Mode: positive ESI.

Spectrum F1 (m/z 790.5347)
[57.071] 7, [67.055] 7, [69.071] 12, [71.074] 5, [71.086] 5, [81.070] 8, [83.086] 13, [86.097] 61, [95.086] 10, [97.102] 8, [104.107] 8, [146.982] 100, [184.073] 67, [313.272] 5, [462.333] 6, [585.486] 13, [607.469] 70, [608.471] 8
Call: Ion C43H78NNaO8P+, likely [M+Na]+ of C43H78NO8P; structure open. Likely class: Glycerophospholipids. Confidence 0.92. Observed at 62.7 min.
Annotated peaks: 585.486 = C36H66NaO4+; 462.333 = C22H50NNaO5P+; 146.982 = C2H5NaO4P+; 104.107 = C5H14NO+; 97.102 = C7H13+; 95.086 = C7H11+; 86.097 = C5H12N+; 83.086 = C6H11+; 81.070 = C6H9+; 71.086 = C5H11+; 69.071 = C5H9+; 67.055 = C5H7+; 57.071 = C4H9+

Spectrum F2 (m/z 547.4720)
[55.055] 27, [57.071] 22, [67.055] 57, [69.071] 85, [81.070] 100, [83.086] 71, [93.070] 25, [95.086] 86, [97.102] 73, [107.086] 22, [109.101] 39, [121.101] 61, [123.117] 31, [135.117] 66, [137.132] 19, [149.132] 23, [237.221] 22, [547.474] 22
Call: Composition C35H63O4+; not identified further. Confidence 0.99. Observed at 62.7 min.
Annotated peaks: 547.474 = C35H63O4+ (precursor); 237.221 = C16H29O+; 149.132 = C11H17+; 137.132 = C10H17+; 135.117 = C10H15+; 123.117 = C9H15+; 121.101 = C9H13+; 109.101 = C8H13+; 107.086 = C8H11+; 97.102 = C7H13+; 95.086 = C7H11+; 93.070 = C7H9+; 83.086 = C6H11+; 81.070 = C6H9+; 69.071 = C5H9+; 67.055 = C5H7+; 57.071 = C4H9+; 55.055 = C4H7+

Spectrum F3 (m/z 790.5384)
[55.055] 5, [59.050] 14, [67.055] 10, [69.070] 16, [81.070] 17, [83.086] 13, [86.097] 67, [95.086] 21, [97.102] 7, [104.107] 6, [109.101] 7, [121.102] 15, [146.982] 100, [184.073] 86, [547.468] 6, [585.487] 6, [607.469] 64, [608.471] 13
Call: Ion C43H78NNaO8P+, likely [M+Na]+ of C43H78NO8P; structure open. Confidence 0.91. Observed at 61.5 min.
Annotated peaks: 146.982 = C2H5NaO4P+; 121.102 = C9H13+; 109.101 = C8H13+; 104.107 = C5H14NO+; 97.102 = C7H13+; 95.086 = C7H11+; 86.097 = C5H12N+; 83.086 = C6H11+; 81.070 = C6H9+; 69.070 = C5H9+; 67.055 = C5H7+; 59.050 = C3H7O+; 55.055 = C4H7+

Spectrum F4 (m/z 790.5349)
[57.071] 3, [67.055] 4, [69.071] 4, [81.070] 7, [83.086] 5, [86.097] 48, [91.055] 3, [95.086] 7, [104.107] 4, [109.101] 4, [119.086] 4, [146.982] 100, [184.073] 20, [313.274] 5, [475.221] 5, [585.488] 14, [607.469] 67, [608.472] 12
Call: Ion C43H78NNaO8P+, likely [M+Na]+ of C43H78NO8P; structure open. Confidence 0.93. Observed at 62.1 min.
Annotated peaks: 313.274 = C19H37O3+; 146.982 = C2H5NaO4P+; 95.086 = C7H11+; 86.097 = C5H12N+; 83.086 = C6H11+; 81.070 = C6H9+; 67.055 = C5H7+

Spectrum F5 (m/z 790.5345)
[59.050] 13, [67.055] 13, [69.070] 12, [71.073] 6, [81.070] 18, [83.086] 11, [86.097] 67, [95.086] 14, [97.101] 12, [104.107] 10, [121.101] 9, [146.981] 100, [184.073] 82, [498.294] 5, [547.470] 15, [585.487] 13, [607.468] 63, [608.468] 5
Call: Ion C43H78NNaO8P+, likely [M+Na]+ of C43H78NO8P; structure open. Confidence 0.91. Observed at 61.7 min.
Annotated peaks: 585.487 = C36H66NaO4+; 547.470 = C33H64NaO4+; 146.981 = C2H5NaO4P+; 121.101 = C9H13+; 104.107 = C5H14NO+; 97.101 = C7H13+; 95.086 = C7H11+; 86.097 = C5H12N+; 83.086 = C6H11+; 81.070 = C6H9+; 69.070 = C5H9+; 67.055 = C5H7+; 59.050 = C3H7O+

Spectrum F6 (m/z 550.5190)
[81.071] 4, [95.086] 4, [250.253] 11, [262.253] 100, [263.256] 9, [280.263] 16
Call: Ion C35H68NO3+, likely [M+H]+ of C35H67NO3; structure open. Confidence 0.99. Observed at 62.4 min.
Annotated peaks: 280.263 = C18H34NO+; 262.253 = C18H32N+; 250.253 = C17H32N+; 95.086 = C7H11+

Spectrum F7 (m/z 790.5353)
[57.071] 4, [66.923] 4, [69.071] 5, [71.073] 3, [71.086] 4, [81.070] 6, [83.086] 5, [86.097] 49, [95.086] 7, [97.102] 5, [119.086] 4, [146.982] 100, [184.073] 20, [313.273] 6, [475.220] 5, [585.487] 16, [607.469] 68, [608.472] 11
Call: Ion C43H78NNaO8P+, likely [M+Na]+ of C43H78NO8P; structure open. Confidence 0.92. Observed at 62.2 min.
Annotated peaks: 146.982 = C2H5NaO4P+; 97.102 = C7H13+; 95.086 = C7H11+; 86.097 = C5H12N+; 83.086 = C6H11+; 81.070 = C6H9+; 71.086 = C5H11+; 69.071 = C5H9+; 57.071 = C4H9+

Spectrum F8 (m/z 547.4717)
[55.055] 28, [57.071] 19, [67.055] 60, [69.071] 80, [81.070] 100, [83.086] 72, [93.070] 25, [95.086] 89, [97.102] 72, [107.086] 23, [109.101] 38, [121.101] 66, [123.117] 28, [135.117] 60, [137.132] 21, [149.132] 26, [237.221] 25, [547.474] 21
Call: Composition C35H63O4+; not identified further. Confidence 0.99. Observed at 61.4 min.
Annotated peaks: 547.474 = C35H63O4+ (precursor); 149.132 = C11H17+; 137.132 = C10H17+; 135.117 = C10H15+; 123.117 = C9H15+; 121.101 = C9H13+; 109.101 = C8H13+; 107.086 = C8H11+; 97.102 = C7H13+; 95.086 = C7H11+; 93.070 = C7H9+; 83.086 = C6H11+; 81.070 = C6H9+; 69.071 = C5H9+; 67.055 = C5H7+; 57.071 = C4H9+; 55.055 = C4H7+

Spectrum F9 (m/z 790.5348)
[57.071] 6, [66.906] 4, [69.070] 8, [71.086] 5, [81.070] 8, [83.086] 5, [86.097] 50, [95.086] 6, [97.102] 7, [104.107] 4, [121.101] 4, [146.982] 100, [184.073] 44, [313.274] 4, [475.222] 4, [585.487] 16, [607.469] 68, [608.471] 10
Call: Ion C43H78NNaO8P+, likely [M+Na]+ of C43H78NO8P; structure open. Likely class: Glycerophospholipids. Confidence 0.92. Observed at 62.6 min.
Annotated peaks: 585.487 = C36H66NaO4+; 475.222 = C24H37NaO6P+; 313.274 = C19H37O3+; 146.982 = C2H5NaO4P+; 121.101 = C9H13+; 104.107 = C5H14NO+; 97.102 = C7H13+; 95.086 = C7H11+; 86.097 = C5H12N+; 83.086 = C6H11+; 81.070 = C6H9+; 71.086 = C5H11+; 69.070 = C5H9+; 57.071 = C4H9+

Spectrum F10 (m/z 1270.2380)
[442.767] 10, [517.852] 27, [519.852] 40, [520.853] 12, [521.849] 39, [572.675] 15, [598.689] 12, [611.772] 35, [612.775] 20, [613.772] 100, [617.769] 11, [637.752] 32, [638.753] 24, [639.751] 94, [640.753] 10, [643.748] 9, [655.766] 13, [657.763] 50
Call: Unknown. Observed at 62.0 min.

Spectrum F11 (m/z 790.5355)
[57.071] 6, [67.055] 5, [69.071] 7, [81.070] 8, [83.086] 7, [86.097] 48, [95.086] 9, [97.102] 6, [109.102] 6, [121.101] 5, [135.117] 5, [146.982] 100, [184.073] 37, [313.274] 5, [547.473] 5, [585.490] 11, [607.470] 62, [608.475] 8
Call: Ion C43H78NNaO8P+, likely [M+Na]+ of C43H78NO8P; structure open. Confidence 0.92. Observed at 61.9 min.
Annotated peaks: 585.490 = C38H65O4+; 547.473 = C35H63O4+; 313.274 = C19H37O3+; 146.982 = C2H5NaO4P+; 135.117 = C10H15+; 121.101 = C9H13+; 109.102 = C8H13+; 97.102 = C7H13+; 95.086 = C7H11+; 86.097 = C5H12N+; 83.086 = C6H11+; 81.070 = C6H9+; 69.071 = C5H9+; 67.055 = C5H7+; 57.071 = C4H9+

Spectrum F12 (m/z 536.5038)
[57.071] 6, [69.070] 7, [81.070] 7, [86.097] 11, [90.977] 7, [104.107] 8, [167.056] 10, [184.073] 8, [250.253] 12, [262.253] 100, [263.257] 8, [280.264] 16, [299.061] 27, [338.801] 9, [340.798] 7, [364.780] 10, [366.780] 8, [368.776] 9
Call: Ion C34H66NO3+, likely [M+H]+ of C34H65NO3; structure open. Confidence 0.97. Observed at 62.2 min.
Annotated peaks: 280.264 = C18H34NO+; 262.253 = C18H32N+; 250.253 = C17H32N+; 104.107 = C5H14NO+; 86.097 = C5H12N+; 81.070 = C6H9+; 69.070 = C5H9+; 57.071 = C4H9+

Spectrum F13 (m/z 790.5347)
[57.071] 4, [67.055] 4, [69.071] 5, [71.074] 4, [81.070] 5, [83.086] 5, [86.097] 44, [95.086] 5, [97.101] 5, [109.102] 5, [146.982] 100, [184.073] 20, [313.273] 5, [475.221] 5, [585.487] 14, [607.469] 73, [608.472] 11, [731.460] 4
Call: Ion C43H78NNaO8P+, likely [M+Na]+ of C43H78NO8P; structure open. Confidence 0.92. Observed at 62.3 min.
Annotated peaks: 146.982 = C2H5NaO4P+; 109.102 = C8H13+; 97.101 = C7H13+; 95.086 = C7H11+; 86.097 = C5H12N+; 83.086 = C6H11+; 81.070 = C6H9+; 69.071 = C5H9+; 67.055 = C5H7+; 57.071 = C4H9+

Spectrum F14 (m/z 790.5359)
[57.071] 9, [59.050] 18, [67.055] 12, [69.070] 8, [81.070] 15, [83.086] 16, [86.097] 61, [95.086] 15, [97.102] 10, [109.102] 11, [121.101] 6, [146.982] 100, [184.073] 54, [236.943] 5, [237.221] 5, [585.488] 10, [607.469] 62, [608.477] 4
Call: Ion C43H78NNaO8P+, likely [M+Na]+ of C43H78NO8P; structure open. Confidence 0.91. Observed at 61.4 min.
Annotated peaks: 237.221 = C16H29O+; 146.982 = C2H5NaO4P+; 121.101 = C9H13+; 109.102 = C8H13+; 97.102 = C7H13+; 95.086 = C7H11+; 86.097 = C5H12N+; 83.086 = C6H11+; 81.070 = C6H9+; 69.070 = C5H9+; 67.055 = C5H7+; 59.050 = C3H7O+; 57.071 = C4H9+

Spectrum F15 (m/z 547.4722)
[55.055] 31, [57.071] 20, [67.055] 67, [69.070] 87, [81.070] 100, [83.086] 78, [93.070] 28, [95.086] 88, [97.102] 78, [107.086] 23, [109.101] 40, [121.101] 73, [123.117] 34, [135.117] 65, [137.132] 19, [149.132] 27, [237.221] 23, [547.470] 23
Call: Composition C35H63O4+; not identified further. Confidence 0.99. Observed at 61.6 min.
Annotated peaks: 547.470 = C35H63O4+ (precursor); 237.221 = C16H29O+; 149.132 = C11H17+; 137.132 = C10H17+; 135.117 = C10H15+; 123.117 = C9H15+; 121.101 = C9H13+; 109.101 = C8H13+; 107.086 = C8H11+; 97.102 = C7H13+; 95.086 = C7H11+; 93.070 = C7H9+; 83.086 = C6H11+; 81.070 = C6H9+; 69.070 = C5H9+; 67.055 = C5H7+; 57.071 = C4H9+; 55.055 = C4H7+

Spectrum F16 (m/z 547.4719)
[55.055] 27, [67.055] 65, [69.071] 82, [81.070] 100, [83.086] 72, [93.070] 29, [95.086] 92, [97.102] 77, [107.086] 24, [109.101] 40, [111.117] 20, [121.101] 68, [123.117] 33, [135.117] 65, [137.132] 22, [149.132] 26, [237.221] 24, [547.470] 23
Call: Composition C35H63O4+; not identified further. Likely class: Glycerolipids. Confidence 0.99. Observed at 61.5 min.
Annotated peaks: 547.470 = C35H63O4+ (precursor); 237.221 = C16H29O+; 149.132 = C11H17+; 137.132 = C10H17+; 135.117 = C10H15+; 123.117 = C9H15+; 121.101 = C9H13+; 111.117 = C8H15+; 109.101 = C8H13+; 107.086 = C8H11+; 97.102 = C7H13+; 95.086 = C7H11+; 93.070 = C7H9+; 83.086 = C6H11+; 81.070 = C6H9+; 69.071 = C5H9+; 67.055 = C5H7+; 55.055 = C4H7+

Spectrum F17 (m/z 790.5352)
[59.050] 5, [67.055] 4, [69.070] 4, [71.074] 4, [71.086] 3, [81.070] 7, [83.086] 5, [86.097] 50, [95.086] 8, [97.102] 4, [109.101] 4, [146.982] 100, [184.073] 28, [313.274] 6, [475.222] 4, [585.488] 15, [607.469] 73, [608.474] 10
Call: Ion C43H78NNaO8P+, likely [M+Na]+ of C43H78NO8P; structure open. Confidence 0.93. Observed at 62.0 min.
Annotated peaks: 313.274 = C19H37O3+; 146.982 = C2H5NaO4P+; 97.102 = C7H13+; 95.086 = C7H11+; 86.097 = C5H12N+; 83.086 = C6H11+; 81.070 = C6H9+; 69.070 = C5H9+; 67.055 = C5H7+; 59.050 = C3H7O+

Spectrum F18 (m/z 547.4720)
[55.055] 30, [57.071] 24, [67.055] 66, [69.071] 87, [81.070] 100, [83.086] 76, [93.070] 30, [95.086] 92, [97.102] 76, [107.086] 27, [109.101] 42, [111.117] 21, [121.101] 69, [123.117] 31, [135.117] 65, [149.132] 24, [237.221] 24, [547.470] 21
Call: Composition C35H63O4+; not identified further. Confidence 0.99. Observed at 62.4 min.
Annotated peaks: 547.470 = C35H63O4+ (precursor); 237.221 = C16H29O+; 149.132 = C11H17+; 135.117 = C10H15+; 123.117 = C9H15+; 121.101 = C9H13+; 111.117 = C8H15+; 109.101 = C8H13+; 107.086 = C8H11+; 97.102 = C7H13+; 95.086 = C7H11+; 93.070 = C7H9+; 83.086 = C6H11+; 81.070 = C6H9+; 69.071 = C5H9+; 67.055 = C5H7+; 57.071 = C4H9+; 55.055 = C4H7+

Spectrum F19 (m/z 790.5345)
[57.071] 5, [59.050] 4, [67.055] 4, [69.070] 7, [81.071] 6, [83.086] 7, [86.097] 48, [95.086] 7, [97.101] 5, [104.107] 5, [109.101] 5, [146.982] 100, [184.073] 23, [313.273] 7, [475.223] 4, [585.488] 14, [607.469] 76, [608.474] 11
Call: Ion C43H78NNaO8P+, likely [M+Na]+ of C43H78NO8P; structure open. Confidence 0.92. Observed at 62.4 min.
Annotated peaks: 475.223 = C24H37NaO6P+; 146.982 = C2H5NaO4P+; 109.101 = C8H13+; 104.107 = C5H14NO+; 97.101 = C7H13+; 95.086 = C7H11+; 86.097 = C5H12N+; 83.086 = C6H11+; 81.071 = C6H9+; 69.070 = C5H9+; 67.055 = C5H7+; 59.050 = C3H7O+; 57.071 = C4H9+

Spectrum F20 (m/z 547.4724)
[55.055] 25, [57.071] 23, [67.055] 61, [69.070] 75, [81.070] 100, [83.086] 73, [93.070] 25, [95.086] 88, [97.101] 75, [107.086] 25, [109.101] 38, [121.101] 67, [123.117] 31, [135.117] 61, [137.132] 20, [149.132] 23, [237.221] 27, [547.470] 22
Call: Ion C35H63O4+, likely [M+H-H2O]+ of C35H64O5; structure open. Likely class: Glycerolipids. Confidence 0.95. Observed at 62.1 min.
Annotated peaks: 547.470 = C35H63O4+ (precursor); 237.221 = C16H29O+; 149.132 = C11H17+; 137.132 = C10H17+; 135.117 = C10H15+; 123.117 = C9H15+; 121.101 = C9H13+; 109.101 = C8H13+; 107.086 = C8H11+; 97.101 = C7H13+; 95.086 = C7H11+; 93.070 = C7H9+; 83.086 = C6H11+; 81.070 = C6H9+; 69.070 = C5H9+; 67.055 = C5H7+; 57.071 = C4H9+; 55.055 = C4H7+

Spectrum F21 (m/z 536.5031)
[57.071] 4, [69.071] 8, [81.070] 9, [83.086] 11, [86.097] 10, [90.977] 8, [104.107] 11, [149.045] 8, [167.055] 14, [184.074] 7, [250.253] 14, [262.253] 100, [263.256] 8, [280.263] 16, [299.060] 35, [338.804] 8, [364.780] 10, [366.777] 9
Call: Ion C34H66NO3+, likely [M+H]+ of C34H65NO3; structure open. Confidence 0.97. Observed at 62.4 min.
Annotated peaks: 262.253 = C18H32N+; 250.253 = C17H32N+; 104.107 = C5H14NO+; 86.097 = C5H12N+; 83.086 = C6H11+; 81.070 = C6H9+; 69.071 = C5H9+; 57.071 = C4H9+

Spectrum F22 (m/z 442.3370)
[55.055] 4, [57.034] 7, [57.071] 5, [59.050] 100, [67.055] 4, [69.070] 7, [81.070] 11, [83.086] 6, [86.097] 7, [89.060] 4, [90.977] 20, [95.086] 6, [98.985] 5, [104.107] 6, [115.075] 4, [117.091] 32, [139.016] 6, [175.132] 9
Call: [M+NH4]+ of C21H44O8: PPG (7), CC(O)COC(C)COC(C)COC(C)COC(C)COC(C)COC(C)CO, or an isomer much like it. Likely class: Organooxygen compounds. Confidence 0.90. Observed at 61.9 min.
Annotated peaks: 175.132 = C9H19O3+; 117.091 = C6H13O2+; 115.075 = C6H11O2+; 95.086 = C7H11+; 89.060 = C4H9O2+; 83.086 = C6H11+; 81.070 = C6H9+; 69.070 = C5H9+; 67.055 = C5H7+; 59.050 = C3H7O+; 57.071 = C4H9+; 57.034 = C3H5O+; 55.055 = C4H7+
Possible structures for C21H44O8 [M+NH4]+ (probability): PPG (7), CC(O)COC(C)COC(C)COC(C)COC(C)COC(C)COC(C)CO 0.33; CC(O)COCC(C)OCC(C)OCC(C)OCC(C)OCC(C)OCC(C)O 0.06; something else 0.61

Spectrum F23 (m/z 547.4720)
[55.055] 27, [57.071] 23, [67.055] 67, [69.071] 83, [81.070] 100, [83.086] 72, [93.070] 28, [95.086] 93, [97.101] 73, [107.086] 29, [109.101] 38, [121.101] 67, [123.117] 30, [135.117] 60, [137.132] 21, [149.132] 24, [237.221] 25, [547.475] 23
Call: Composition C35H63O4+; not identified further. Confidence 0.99. Observed at 62.5 min.
Annotated peaks: 547.475 = C35H63O4+ (precursor); 237.221 = C16H29O+; 149.132 = C11H17+; 137.132 = C10H17+; 135.117 = C10H15+; 123.117 = C9H15+; 121.101 = C9H13+; 109.101 = C8H13+; 107.086 = C8H11+; 97.101 = C7H13+; 95.086 = C7H11+; 93.070 = C7H9+; 83.086 = C6H11+; 81.070 = C6H9+; 69.071 = C5H9+; 67.055 = C5H7+; 57.071 = C4H9+; 55.055 = C4H7+

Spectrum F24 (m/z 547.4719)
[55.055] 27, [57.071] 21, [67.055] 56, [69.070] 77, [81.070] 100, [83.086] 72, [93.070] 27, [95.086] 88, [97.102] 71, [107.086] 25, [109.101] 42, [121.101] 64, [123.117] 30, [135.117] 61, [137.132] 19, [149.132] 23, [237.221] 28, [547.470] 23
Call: Composition C35H63O4+; not identified further. Confidence 0.99. Observed at 62.0 min.
Annotated peaks: 547.470 = C35H63O4+ (precursor); 237.221 = C16H29O+; 149.132 = C11H17+; 137.132 = C10H17+; 135.117 = C10H15+; 123.117 = C9H15+; 121.101 = C9H13+; 109.101 = C8H13+; 107.086 = C8H11+; 97.102 = C7H13+; 95.086 = C7H11+; 93.070 = C7H9+; 83.086 = C6H11+; 81.070 = C6H9+; 69.070 = C5H9+; 67.055 = C5H7+; 57.071 = C4H9+; 55.055 = C4H7+

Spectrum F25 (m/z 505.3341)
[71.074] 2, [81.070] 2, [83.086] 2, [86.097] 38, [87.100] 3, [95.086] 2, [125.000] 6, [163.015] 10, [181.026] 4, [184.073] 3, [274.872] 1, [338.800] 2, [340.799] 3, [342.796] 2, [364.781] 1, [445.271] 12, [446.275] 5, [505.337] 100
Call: No annotation. Observed at 61.4 min.

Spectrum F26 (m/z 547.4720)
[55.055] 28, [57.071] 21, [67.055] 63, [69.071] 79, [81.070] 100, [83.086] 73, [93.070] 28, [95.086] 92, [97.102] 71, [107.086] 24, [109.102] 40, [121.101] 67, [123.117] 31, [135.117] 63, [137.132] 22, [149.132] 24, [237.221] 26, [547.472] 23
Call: Composition C35H63O4+; not identified further. Likely class: Glycerolipids. Confidence 0.99. Observed at 61.9 min.
Annotated peaks: 547.472 = C35H63O4+ (precursor); 237.221 = C16H29O+; 149.132 = C11H17+; 137.132 = C10H17+; 135.117 = C10H15+; 123.117 = C9H15+; 121.101 = C9H13+; 109.102 = C8H13+; 107.086 = C8H11+; 97.102 = C7H13+; 95.086 = C7H11+; 93.070 = C7H9+; 83.086 = C6H11+; 81.070 = C6H9+; 69.071 = C5H9+; 67.055 = C5H7+; 57.071 = C4H9+; 55.055 = C4H7+

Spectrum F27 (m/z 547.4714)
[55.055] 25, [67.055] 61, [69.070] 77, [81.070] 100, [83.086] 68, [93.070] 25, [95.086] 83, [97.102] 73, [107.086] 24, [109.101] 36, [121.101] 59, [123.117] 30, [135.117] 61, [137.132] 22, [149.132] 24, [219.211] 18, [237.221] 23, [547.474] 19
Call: Composition C35H63O4+; not identified further. Confidence 0.99. Observed at 62.2 min.
Annotated peaks: 547.474 = C35H63O4+ (precursor); 237.221 = C16H29O+; 219.211 = C16H27+; 149.132 = C11H17+; 137.132 = C10H17+; 135.117 = C10H15+; 123.117 = C9H15+; 121.101 = C9H13+; 109.101 = C8H13+; 107.086 = C8H11+; 97.102 = C7H13+; 95.086 = C7H11+; 93.070 = C7H9+; 83.086 = C6H11+; 81.070 = C6H9+; 69.070 = C5H9+; 67.055 = C5H7+; 55.055 = C4H7+

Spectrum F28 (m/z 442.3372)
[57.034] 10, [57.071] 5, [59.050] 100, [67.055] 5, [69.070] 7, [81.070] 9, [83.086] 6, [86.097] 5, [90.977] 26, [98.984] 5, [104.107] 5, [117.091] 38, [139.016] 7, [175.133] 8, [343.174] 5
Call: [M+NH4]+ of C21H44O8: PPG (7), CC(O)COC(C)COC(C)COC(C)COC(C)COC(C)COC(C)CO, or an isomer much like it. Likely class: Organooxygen compounds. Confidence 0.90. Observed at 61.6 min.
Annotated peaks: 175.133 = C9H19O3+; 117.091 = C6H13O2+; 83.086 = C6H11+; 81.070 = C6H9+; 69.070 = C5H9+; 67.055 = C5H7+; 59.050 = C3H7O+; 57.071 = C4H9+; 57.034 = C3H5O+
Possible structures for C21H44O8 [M+NH4]+ (probability): PPG (7), CC(O)COC(C)COC(C)COC(C)COC(C)COC(C)COC(C)CO 0.33; CC(O)COCC(C)OCC(C)OCC(C)OCC(C)OCC(C)OCC(C)O 0.06; something else 0.61

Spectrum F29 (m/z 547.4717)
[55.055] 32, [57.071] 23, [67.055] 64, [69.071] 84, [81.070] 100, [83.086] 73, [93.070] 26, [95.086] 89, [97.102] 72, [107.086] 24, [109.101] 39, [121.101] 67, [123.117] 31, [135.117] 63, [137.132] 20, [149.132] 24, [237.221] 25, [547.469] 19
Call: Composition C35H63O4+; not identified further. Confidence 0.99. Observed at 61.7 min.
Annotated peaks: 547.469 = C35H63O4+ (precursor); 149.132 = C11H17+; 137.132 = C10H17+; 135.117 = C10H15+; 123.117 = C9H15+; 121.101 = C9H13+; 109.101 = C8H13+; 107.086 = C8H11+; 97.102 = C7H13+; 95.086 = C7H11+; 93.070 = C7H9+; 83.086 = C6H11+; 81.070 = C6H9+; 69.071 = C5H9+; 67.055 = C5H7+; 57.071 = C4H9+; 55.055 = C4H7+

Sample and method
Sample origin: Bathymodiolus childressi
Instrument: Q Exactive
Preparation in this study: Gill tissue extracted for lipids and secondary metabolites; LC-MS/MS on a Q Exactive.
Sample metadata: material: gill tissue
Dataset: Bathymodiolus comp
Accession: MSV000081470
